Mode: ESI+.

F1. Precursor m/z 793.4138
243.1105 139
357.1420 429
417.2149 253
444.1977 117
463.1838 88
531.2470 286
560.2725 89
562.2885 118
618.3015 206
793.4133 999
No confident match or formula. Retention time: 383 s.

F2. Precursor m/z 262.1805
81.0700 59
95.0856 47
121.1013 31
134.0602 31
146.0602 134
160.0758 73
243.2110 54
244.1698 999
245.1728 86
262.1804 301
The ion is C16H24NO2+. (p = 1.00). Retention time: 383 s.
Annotated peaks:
  81.0700 = C6H9+
  95.0856 = C7H11+
  146.0602 = C9H8NO+
  160.0758 = C10H10NO+
  244.1698 = C16H22NO+ (loss of H2O)
  262.1804 = C16H24NO2+ (precursor)

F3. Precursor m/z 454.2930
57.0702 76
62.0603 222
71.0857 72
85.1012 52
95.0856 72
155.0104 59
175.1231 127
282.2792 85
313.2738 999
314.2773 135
Fragments are those of a lysophosphatidylethanolamine. Mass fits LPE 16:0, C21H44NO7P, as [M+H]+. Retention time: 383 s.
Annotated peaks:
  57.0702 = C4H9+
  62.0603 = C2H8NO+
  71.0857 = C5H11+
  85.1012 = C6H13+
  95.0856 = C7H11+
  155.0104 = C3H8O5P+
  282.2792 = C18H36NO+
  313.2738 = C19H37O3+

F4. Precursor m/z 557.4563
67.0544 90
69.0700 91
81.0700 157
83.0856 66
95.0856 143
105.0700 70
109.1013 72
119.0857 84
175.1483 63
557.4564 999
The ion is C36H61O4+. (p = 1.00). Retention time: 384 s.
Annotated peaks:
  67.0544 = C5H7+
  69.0700 = C5H9+
  81.0700 = C6H9+
  83.0856 = C6H11+
  95.0856 = C7H11+
  105.0700 = C8H9+
  109.1013 = C8H13+
  119.0857 = C9H11+
  175.1483 = C13H19+
  557.4564 = C36H61O4+ (precursor)

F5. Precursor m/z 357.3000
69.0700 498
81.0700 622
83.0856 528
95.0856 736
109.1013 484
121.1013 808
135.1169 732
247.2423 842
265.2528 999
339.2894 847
Lipid MG 18:1 (C21H40O4, [M+H]+), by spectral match. Retention time: 383 s.
Annotated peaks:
  69.0700 = C5H9+
  81.0700 = C6H9+
  83.0856 = C6H11+
  95.0856 = C7H11+
  109.1013 = C8H13+
  135.1169 = C10H15+
  247.2423 = C18H31+
  265.2528 = C18H33O+ (loss of C3H8O3)
  339.2894 = C21H39O3+ (loss of H2O)

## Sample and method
Species: Alternaria
Instrument: Q Exactive
Method: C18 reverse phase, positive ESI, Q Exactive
Material: fungal culture extract
Time: 3 weeks
Extract: ethyl acetate
Study: Chemical and Genetic Fungal Diversity
Accession: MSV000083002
